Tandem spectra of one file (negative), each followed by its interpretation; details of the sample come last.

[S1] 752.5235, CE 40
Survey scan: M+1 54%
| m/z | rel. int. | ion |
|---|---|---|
| 78.9575 | 19 |  |
| 140.0107 | 11 | C6H4O4-• |
| 269.2485 | 65 | C17H33O2- |
| 273.1047 | 4 |  |
| 280.7853 | 4 |  |
| 303.2329 | 100 | C20H31O2- |
| 466.2925 | 6 | C22H45NO7P- |
| 538.6583 | 4 |  |
| 611.0391 | 5 |  |
| 752.5225 | 28 | precursor |
Annotation: Head-group and chain ions give phosphatidylethanolamine: PE 17:0_20:4, C42H76NO8P, [M-H]-. tR 522 s.

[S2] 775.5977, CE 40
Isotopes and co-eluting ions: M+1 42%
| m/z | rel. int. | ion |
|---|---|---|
| 78.9575 | 100 |  |
| 168.0421 | 27 | C4H11NO4P- |
| 332.2689 | 3 |  |
| 715.5781 | 77 |  |
Annotation: Fragments are those of a sphingomyelin. Mass fits SM 36:1;O2, C41H83N2O6P, as [M+HCOO]-. tR 527 s.

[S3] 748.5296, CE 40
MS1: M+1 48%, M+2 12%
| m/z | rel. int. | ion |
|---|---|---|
| 59.0122 | 3 |  |
| 78.9575 | 28 |  |
| 140.0106 | 8 |  |
| 196.0374 | 5 | C5H11NO5P- |
| 239.2391 | 4 |  |
| 285.2591 | 4 | C21H33- |
| 303.2328 | 23 | C20H31O2- |
| 329.2493 | 100 | C22H33O2- |
| 418.2733 | 5 | C21H41NO5P- |
| 436.2841 | 14 | C21H43NO6P- |
| 462.2969 | 3 |  |
| 748.5319 | 35 | precursor |
Annotation: Ion C43H75NO7P-, likely [M-H]- of C43H76NO7P; structure open. Likely class: Glycerophospholipids. Confidence 0.99. tR 530 s.

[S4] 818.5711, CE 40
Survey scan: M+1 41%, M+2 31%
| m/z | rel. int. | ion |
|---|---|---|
| 59.0123 | 4 |  |
| 78.9575 | 26 |  |
| 152.9952 | 2 |  |
| 168.0421 | 9 | C4H11NO4P- |
| 224.0688 | 5 | C7H15NO5P- |
| 229.1967 | 5 | C17H25- |
| 283.2428 | 14 | C21H31- |
| 283.2674 | 65 |  |
| 327.2332 | 100 | C22H31O2- |
| 490.3336 | 4 |  |
| 508.3425 | 17 | C32H46NO4- |
| 636.9478 | 2 |  |
| 785.2911 | 3 |  |
| 818.5704 | 40 | precursor |
Annotation: Ion C47H81NO8P-, likely [M-H]- of C47H82NO8P; structure open. Likely class: Glycerophospholipids. Confidence 0.99. tR 531 s.
Candidates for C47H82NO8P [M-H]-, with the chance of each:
- CCC=CCC=CCC=CCC=CCC=CCC=CCCC(=O)OC(COC(=O)CCCCCCCCCCCCCCCCC)COP(=O)(O)OCCN(C)C 0.30
- CCC=CCC=CCC=CCC=CCC=CCC=CCCC(=O)OCC(COP(=O)(O)OCCN(C)C)OC(=O)CCCCCCCCCCCCCCCCC 0.18
- not listed 0.52

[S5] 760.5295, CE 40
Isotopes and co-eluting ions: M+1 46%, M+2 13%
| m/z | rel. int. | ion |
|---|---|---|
| 59.0122 | 8 |  |
| 78.9575 | 41 |  |
| 140.0106 | 10 | C6H4O4-• |
| 163.0154 | 2 |  |
| 196.0379 | 5 | C5H11NO5P- |
| 229.1963 | 5 | C17H25- |
| 249.1871 | 2 |  |
| 253.2541 | 6 | C17H33O- |
| 283.2429 | 28 | C21H31- |
| 327.2334 | 100 | C22H31O2- |
| 432.2882 | 9 | C22H43NO5P- |
| 450.2998 | 24 |  |
| 760.5311 | 32 | precursor |
Annotation: Ion C44H75NO7P-, likely [M-H]- of C44H76NO7P; structure open. Likely class: Glycerophospholipids. Confidence 0.99. tR 550 s.

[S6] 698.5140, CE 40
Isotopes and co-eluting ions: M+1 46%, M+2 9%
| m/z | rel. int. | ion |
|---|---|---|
| 78.9575 | 15 |  |
| 140.0107 | 3 |  |
| 239.2382 | 2 |  |
| 255.2334 | 4 | C16H31O2- |
| 279.2327 | 100 | C18H31O2- |
| 418.2734 | 3 |  |
| 436.2839 | 7 | C21H43NO6P- |
| 698.5151 | 22 | precursor |
Annotation: Ion C39H73NO7P-, likely [M-H]- of C39H74NO7P; structure open. Likely class: Glycerophospholipids. Confidence 1.00. tR 554 s.

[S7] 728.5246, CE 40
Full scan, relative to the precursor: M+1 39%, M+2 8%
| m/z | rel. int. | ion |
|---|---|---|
| 76.9947 | 2 |  |
| 78.9575 | 10 |  |
| 107.1124 | 2 |  |
| 128.1202 | 2 |  |
| 140.0105 | 4 |  |
| 210.7896 | 2 |  |
| 269.2483 | 35 | C17H33O2- |
| 279.2330 | 100 | C18H31O2- |
| 388.4783 | 3 |  |
| 466.2940 | 2 |  |
| 728.5258 | 18 | precursor |
Annotation: Level 3: PE 17:0_18:2 | C40H76NO8P | [M-H]-. tR 560 s.

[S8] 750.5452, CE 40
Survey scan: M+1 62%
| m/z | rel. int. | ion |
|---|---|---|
| 78.9575 | 24 |  |
| 140.0108 | 7 | C2H7NO4P- |
| 198.9833 | 4 |  |
| 244.7425 | 3 |  |
| 285.2587 | 5 | C21H33- |
| 303.2327 | 16 | C20H31O2- |
| 329.2490 | 100 | C22H33O2- |
| 404.0060 | 4 |  |
| 420.2897 | 4 |  |
| 438.2993 | 15 | C21H45NO6P- |
| 588.3779 | 4 |  |
| 615.1385 | 4 |  |
| 662.9688 | 4 |  |
| 750.5449 | 46 | precursor |
Annotation: [M-H]- of PE O-38:5, C43H78NO7P. Confidence 0.95. tR 561 s.

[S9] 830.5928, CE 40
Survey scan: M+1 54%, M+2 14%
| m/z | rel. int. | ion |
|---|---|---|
| 78.9575 | 9 |  |
| 255.2331 | 4 |  |
| 279.2340 | 3 |  |
| 281.2483 | 100 | C18H33O2- |
| 307.2643 | 5 | C20H35O2- |
| 506.3241 | 3 |  |
| 770.5726 | 47 |  |
Annotation: Level 3: PC 18:1_18:1 | C44H84NO8P | [M+HCOO]-. Chain lengths come from the fragments; sn-positions and double-bond positions are open. tR 564 s.

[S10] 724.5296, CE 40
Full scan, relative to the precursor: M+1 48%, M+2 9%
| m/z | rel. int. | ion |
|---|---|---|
| 78.9575 | 13 |  |
| 140.0108 | 3 |  |
| 265.2534 | 2 |  |
| 279.2327 | 100 | C18H31O2- |
| 281.2475 | 5 | C18H33O2- |
| 444.2875 | 2 |  |
| 462.2996 | 6 | C23H45NO6P- |
| 724.5300 | 20 | precursor |
Annotation: Ion C41H75NO7P-, likely [M-H]- of C41H76NO7P; structure open. Likely class: Glycerophospholipids. Confidence 1.00. tR 564 s.

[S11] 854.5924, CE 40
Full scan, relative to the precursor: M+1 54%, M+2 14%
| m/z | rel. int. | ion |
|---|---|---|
| 78.9574 | 16 |  |
| 168.0421 | 6 | C4H11NO4P- |
| 224.0696 | 3 |  |
| 259.2435 | 3 |  |
| 283.2643 | 55 | C18H35O2- |
| 303.2328 | 100 | C20H31O2- |
| 508.3408 | 9 | C25H51NO7P- |
| 794.5724 | 77 | C45H81NO8P- (loss of C2H4O2) |
Annotation: Lipid: PC 18:0_20:4 (C46H84NO8P, [M+HCOO]-). tR 566 s.

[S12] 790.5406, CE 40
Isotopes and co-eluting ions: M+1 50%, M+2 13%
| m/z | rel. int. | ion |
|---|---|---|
| 59.0122 | 6 |  |
| 78.9575 | 34 |  |
| 140.0104 | 11 | C6H4O4-• |
| 196.0374 | 6 | C5H11NO5P- |
| 229.1971 | 5 |  |
| 283.2435 | 15 | C21H31- |
| 283.2646 | 69 | C18H35O2- |
| 327.2334 | 100 | C22H31O2- |
| 462.2986 | 3 |  |
| 480.3091 | 14 | C23H47NO7P- |
| 790.5411 | 31 | precursor |
Annotation: phosphatidylethanolamine; PE 18:0_22:6; C45H78NO8P; [M-H]-. tR 580 s.

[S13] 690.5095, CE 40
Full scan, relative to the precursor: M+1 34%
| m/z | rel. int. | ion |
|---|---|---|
| 69.8839 | 3 |  |
| 78.9574 | 9 |  |
| 140.0110 | 3 |  |
| 255.2332 | 100 | C16H31O2- |
| 386.3463 | 2 |  |
| 452.2782 | 4 | C21H43NO7P- |
| 690.5104 | 15 | precursor |
Annotation: Fragments are those of a phosphatidylethanolamine. Mass fits PE 16:0_16:0, C37H74NO8P, as [M-H]-. tR 580 s.

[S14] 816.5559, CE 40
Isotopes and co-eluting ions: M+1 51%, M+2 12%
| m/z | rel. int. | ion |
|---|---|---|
| 59.0122 | 5 |  |
| 78.9575 | 26 |  |
| 122.0000 | 3 |  |
| 140.0104 | 13 |  |
| 196.0373 | 5 | C5H11NO5P- |
| 229.1975 | 4 |  |
| 283.2427 | 28 | C21H31- |
| 309.2426 | 2 |  |
| 309.2801 | 75 | C20H37O2- |
| 327.2335 | 100 | C22H31O2- |
| 488.3133 | 4 |  |
| 506.3263 | 18 |  |
| 816.5563 | 35 | precursor |
Annotation: Fragments are those of a phosphatidylethanolamine. Mass fits PE 20:1_22:6, C47H80NO8P, as [M-H]-. tR 583 s.

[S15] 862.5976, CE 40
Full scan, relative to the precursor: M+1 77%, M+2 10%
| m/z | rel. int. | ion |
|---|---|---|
| 78.9575 | 49 |  |
| 152.9946 | 11 |  |
| 267.2673 | 7 |  |
| 283.2425 | 26 | C21H31- |
| 311.2956 | 22 | C20H39O2- |
| 327.2325 | 95 | C22H31O2- |
| 408.2352 | 9 |  |
| 447.2834 | 8 |  |
| 492.3455 | 22 | C25H51NO6P- |
| 533.4933 | 9 | C35H65O3- |
| 585.3636 | 10 |  |
| 775.5349 | 8 |  |
| 802.5773 | 100 | C47H81NO7P- (loss of C2H4O2) |
| 841.3987 | 8 |  |
Annotation: Ion C49H85NO9P-, likely [M+HCOO]- of C48H84NO7P; structure open. Likely class: Glycerophospholipids. Confidence 0.94. tR 583 s.

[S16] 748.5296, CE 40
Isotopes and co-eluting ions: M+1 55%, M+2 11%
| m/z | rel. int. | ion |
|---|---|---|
| 59.0122 | 4 |  |
| 78.9576 | 31 |  |
| 140.0106 | 10 |  |
| 196.0371 | 5 | C5H11NO5P- |
| 239.2373 | 4 |  |
| 285.2589 | 15 | C21H33- |
| 301.2177 | 13 | C20H29O2- |
| 329.2493 | 100 | C22H33O2- |
| 418.2741 | 6 |  |
| 436.2850 | 16 |  |
| 534.8820 | 2 |  |
| 748.5284 | 33 | precursor |
Annotation: Ion C43H75NO7P-, likely [M-H]- of C43H76NO7P; structure open. Likely class: Glycerophospholipids. Confidence 1.00. tR 593 s.

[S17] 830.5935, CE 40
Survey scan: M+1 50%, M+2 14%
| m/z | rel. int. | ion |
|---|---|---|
| 78.9575 | 11 |  |
| 168.0426 | 4 |  |
| 279.2328 | 100 | C18H31O2- |
| 283.2641 | 38 | C18H35O2- |
| 508.3409 | 4 |  |
| 770.5729 | 49 |  |
Annotation: Head-group and chain ions give phosphatidylcholine: PC 18:0_18:2, C44H84NO8P, [M+HCOO]-. tR 595 s.

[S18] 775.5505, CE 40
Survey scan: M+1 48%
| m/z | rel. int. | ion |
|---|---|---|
| 78.9575 | 34 |  |
| 152.9948 | 23 | C3H6O5P- |
| 171.0053 | 4 | C3H8O6P- |
| 255.2330 | 10 | C16H31O2- |
| 281.2484 | 100 | C18H33O2- |
| 283.2645 | 45 | C18H35O2- |
| 298.8390 | 2 |  |
| 309.2801 | 27 | C20H37O2- |
| 329.2489 | 7 | C22H33O2- |
| 330.2497 | 2 |  |
| 419.2580 | 4 | C28H35O3- |
| 551.9906 | 2 |  |
| 668.3103 | 2 |  |
| 775.5512 | 100 | precursor |
Annotation: [M-H]- of PG 18:0_18:1, C42H81O10P (rule-based lipid annotation). tR 595 s.

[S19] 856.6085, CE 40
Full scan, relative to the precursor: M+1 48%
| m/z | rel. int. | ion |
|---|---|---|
| 78.9574 | 17 |  |
| 168.0422 | 5 | C4H11NO4P- |
| 224.0694 | 3 |  |
| 279.2327 | 100 | C18H31O2- |
| 281.2483 | 9 | C18H33O2- |
| 303.2326 | 3 |  |
| 304.2365 | 2 |  |
| 307.2644 | 12 | C20H35O2- |
| 309.2802 | 83 | C20H37O2- |
| 534.3577 | 4 |  |
| 796.5884 | 85 |  |
Annotation: Level 3: PC 18:2_20:1 | C46H86NO8P | [M+HCOO]-. tR 597 s.

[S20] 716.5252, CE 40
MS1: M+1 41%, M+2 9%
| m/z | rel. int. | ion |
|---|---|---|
| 78.9575 | 10 |  |
| 140.0106 | 5 |  |
| 196.0379 | 2 |  |
| 253.2179 | 6 | C16H29O2- |
| 255.2332 | 44 | C16H31O2- |
| 281.2483 | 100 | C18H33O2- |
| 452.2787 | 4 |  |
| 716.5263 | 26 | precursor |
Annotation: Head-group and chain ions give phosphatidylethanolamine: PE 16:0_18:1, C39H76NO8P, [M-H]-. Chain lengths come from the fragments; sn-positions and double-bond positions are open. tR 601 s.

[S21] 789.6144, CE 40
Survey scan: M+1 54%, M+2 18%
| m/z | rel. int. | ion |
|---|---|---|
| 78.9575 | 100 |  |
| 152.9946 | 7 |  |
| 168.0424 | 22 | C4H11NO4P- |
| 281.2495 | 5 |  |
| 283.2636 | 8 | C18H35O2- |
| 284.2680 | 4 |  |
| 419.2582 | 3 |  |
| 420.2632 | 3 |  |
| 702.5217 | 7 |  |
| 729.5931 | 62 | C41H82N2O6P- (loss of C2H4O2) |
Annotation: SM 37:1;O2, C42H85N2O6P, [M+HCOO]-; sphingomyelin by its class-specific fragments. tR 601 s.

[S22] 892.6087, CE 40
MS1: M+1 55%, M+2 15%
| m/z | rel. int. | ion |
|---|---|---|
| 78.9575 | 26 |  |
| 168.0422 | 5 | C4H11NO4P- |
| 224.0700 | 6 | C7H15NO5P- |
| 229.1970 | 4 |  |
| 283.2424 | 23 | C21H31- |
| 297.2799 | 76 | C19H37O2- |
| 327.2334 | 92 | C22H31O2- |
| 522.3575 | 14 |  |
| 832.5881 | 100 | C48H83NO8P- (loss of C2H4O2) |
Annotation: Fragments are those of a phosphatidylcholine. Mass fits PC 19:0_22:6, C49H86NO8P, as [M+HCOO]-. tR 613 s.

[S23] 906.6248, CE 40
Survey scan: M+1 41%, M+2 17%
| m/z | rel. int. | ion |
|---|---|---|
| 78.9573 | 41 |  |
| 115.9197 | 20 |  |
| 117.0748 | 13 |  |
| 283.2654 | 93 |  |
| 300.8252 | 13 |  |
| 355.2643 | 97 | C24H35O2- |
| 437.8284 | 10 |  |
| 590.3586 | 14 | C30H55O9P-• |
| 741.0140 | 13 |  |
| 846.5997 | 100 | C49H85NO8P- (loss of C2H4O2) |
Annotation: PC 18:0_24:6, C50H88NO8P, [M+HCOO]-; phosphatidylcholine by its class-specific fragments. tR 625 s.

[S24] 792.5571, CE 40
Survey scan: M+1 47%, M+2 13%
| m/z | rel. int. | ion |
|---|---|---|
| 59.0121 | 3 |  |
| 78.9575 | 18 |  |
| 140.0107 | 8 | C2H7NO4P- |
| 196.0373 | 4 |  |
| 255.2329 | 8 | C16H31O2- |
| 269.2484 | 3 |  |
| 283.2643 | 56 | C18H35O2- |
| 285.2586 | 4 |  |
| 303.2334 | 6 | C20H31O2- |
| 309.2797 | 3 |  |
| 329.2491 | 100 | C22H33O2- |
| 480.3106 | 7 | C23H47NO7P- |
| 732.5573 | 5 |  |
| 792.5568 | 32 | precursor |
Annotation: phosphatidylethanolamine; PE 18:0_22:5; C45H80NO8P; [M-H]-. tR 626 s.

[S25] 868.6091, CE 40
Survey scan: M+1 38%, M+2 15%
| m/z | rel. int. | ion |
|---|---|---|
| 78.9576 | 34 |  |
| 297.2799 | 45 | C19H37O2- |
| 303.2328 | 97 | C20H31O2- |
| 602.4955 | 14 |  |
| 808.5892 | 100 |  |
Annotation: Fragments are those of a phosphatidylcholine. Mass fits PC 19:0_20:4, C47H86NO8P, as [M+HCOO]-. tR 629 s.

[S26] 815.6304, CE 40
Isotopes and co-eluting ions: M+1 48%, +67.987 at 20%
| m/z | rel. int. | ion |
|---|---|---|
| 78.9575 | 100 |  |
| 168.0421 | 23 | C4H11NO4P- |
| 192.1896 | 3 |  |
| 224.9183 | 2 |  |
| 412.3871 | 2 |  |
| 537.7225 | 2 |  |
| 755.6086 | 72 | C43H84N2O6P- (loss of C2H4O2) |
Annotation: Fragments are those of a sphingomyelin. Mass fits SM 39:2;O2, C44H87N2O6P, as [M+HCOO]-. tR 631 s.

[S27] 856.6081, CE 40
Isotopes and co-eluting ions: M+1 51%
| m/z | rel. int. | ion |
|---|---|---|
| 78.9575 | 14 |  |
| 168.0421 | 3 |  |
| 224.0695 | 2 |  |
| 283.2640 | 46 | C18H35O2- |
| 305.2485 | 100 | C20H33O2- |
| 508.3411 | 6 | C25H51NO7P- |
| 796.5883 | 66 |  |
Annotation: Fragments are those of a phosphatidylcholine. Mass fits PC 18:0_20:3, C46H86NO8P, as [M+HCOO]-. tR 644 s.

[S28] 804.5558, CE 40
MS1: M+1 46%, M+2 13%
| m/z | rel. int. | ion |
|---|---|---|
| 59.0123 | 6 |  |
| 78.9575 | 30 |  |
| 121.9994 | 2 |  |
| 140.0106 | 12 | C6H4O4-• |
| 196.0376 | 6 | C5H11NO5P- |
| 229.1958 | 4 |  |
| 281.2503 | 5 |  |
| 283.2431 | 29 | C21H31- |
| 297.2799 | 89 | C19H37O2- |
| 327.2335 | 100 | C22H31O2- |
| 476.3141 | 2 |  |
| 494.3247 | 17 | C24H49NO7P- |
| 744.5544 | 3 |  |
| 804.5573 | 43 | precursor |
Annotation: Level 3: PE 19:0_22:6 | C46H80NO8P | [M-H]-. Chain lengths come from the fragments; sn-positions and double-bond positions are open. tR 650 s.

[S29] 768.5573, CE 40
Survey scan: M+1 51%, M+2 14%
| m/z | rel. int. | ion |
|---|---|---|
| 54.9865 | 7 |  |
| 78.9575 | 24 |  |
| 155.8365 | 6 |  |
| 196.0381 | 7 | C5H11NO5P- |
| 270.3232 | 7 |  |
| 279.2333 | 100 | C18H31O2- |
| 281.2489 | 7 | C18H33O2- |
| 283.2646 | 12 | C18H35O2- |
| 291.8224 | 7 |  |
| 307.2665 | 8 |  |
| 309.2799 | 84 | C20H37O2- |
| 329.0030 | 8 |  |
| 679.0822 | 7 |  |
| 768.5554 | 24 | precursor |
Annotation: [M-H]- of PE 18:2_20:1, C43H80NO8P (rule-based lipid annotation). tR 655 s.

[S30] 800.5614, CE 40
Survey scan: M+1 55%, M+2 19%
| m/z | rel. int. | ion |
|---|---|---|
| 59.0124 | 5 |  |
| 78.9575 | 36 |  |
| 140.0106 | 6 |  |
| 165.8058 | 3 |  |
| 180.8419 | 3 |  |
| 270.3315 | 3 |  |
| 283.2418 | 28 |  |
| 327.2334 | 100 | C22H31O2- |
| 347.1011 | 4 |  |
| 458.4115 | 4 |  |
| 472.3227 | 6 |  |
| 490.3332 | 17 | C32H44NO3- |
| 775.9852 | 4 |  |
| 800.5626 | 42 | precursor |
Annotation: Ion C47H79NO7P-, likely [M-H]- of C47H80NO7P; structure open. Likely class: Glycerophospholipids. Confidence 0.96. tR 658 s.

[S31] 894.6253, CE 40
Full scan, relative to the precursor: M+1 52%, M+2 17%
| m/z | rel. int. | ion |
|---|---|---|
| 78.9573 | 22 |  |
| 251.8483 | 6 |  |
| 297.2802 | 57 | C19H37O2- |
| 329.2499 | 100 |  |
| 343.2343 | 7 |  |
| 522.3523 | 14 |  |
| 572.6738 | 7 |  |
| 715.4606 | 8 |  |
| 725.1476 | 8 |  |
| 735.3251 | 7 |  |
| 834.6037 | 97 | C48H85NO8P- (loss of C2H4O2) |
| 847.2409 | 8 |  |
| 847.7981 | 8 |  |
Annotation: Head-group and chain ions give phosphatidylcholine: PC 19:0_22:5, C49H88NO8P, [M+HCOO]-. tR 664 s.

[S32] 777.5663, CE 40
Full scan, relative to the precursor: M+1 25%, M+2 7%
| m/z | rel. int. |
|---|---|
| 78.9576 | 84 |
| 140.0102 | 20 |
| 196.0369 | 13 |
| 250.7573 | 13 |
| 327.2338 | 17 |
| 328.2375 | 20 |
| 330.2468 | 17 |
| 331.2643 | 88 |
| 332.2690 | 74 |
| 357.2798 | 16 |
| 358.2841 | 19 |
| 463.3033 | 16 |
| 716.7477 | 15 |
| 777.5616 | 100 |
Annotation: Unassigned. tR 665 s.

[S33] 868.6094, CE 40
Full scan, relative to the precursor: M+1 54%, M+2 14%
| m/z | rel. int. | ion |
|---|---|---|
| 78.9574 | 17 |  |
| 168.0419 | 7 |  |
| 224.0708 | 3 |  |
| 259.2426 | 4 |  |
| 273.0146 | 3 |  |
| 297.2791 | 55 | C19H37O2- |
| 303.2332 | 100 | C20H31O2- |
| 367.4397 | 3 |  |
| 522.3560 | 5 | C26H53NO7P- |
| 647.9697 | 3 |  |
| 769.1010 | 3 |  |
| 786.5984 | 3 |  |
| 808.5886 | 85 |  |
| 817.9265 | 3 |  |
Annotation: Fragments are those of a phosphatidylcholine. Mass fits PC 19:0_20:4, C47H86NO8P, as [M+HCOO]-. tR 665 s.

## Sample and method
Organism or sample type: Mus musculus
Mass spectrometer: Thermo Q Exactive Plus Orbitrap
Preparation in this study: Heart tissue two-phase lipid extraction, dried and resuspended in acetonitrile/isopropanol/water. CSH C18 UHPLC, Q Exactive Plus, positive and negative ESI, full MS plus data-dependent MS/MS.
Material: heart
Method: negative ion mode, reversed phase C18
Treatment: transverse aortic constriction
Genotype: Fgf21 floxed control (wild type)
Time: 2 weeks post-surgery
Study: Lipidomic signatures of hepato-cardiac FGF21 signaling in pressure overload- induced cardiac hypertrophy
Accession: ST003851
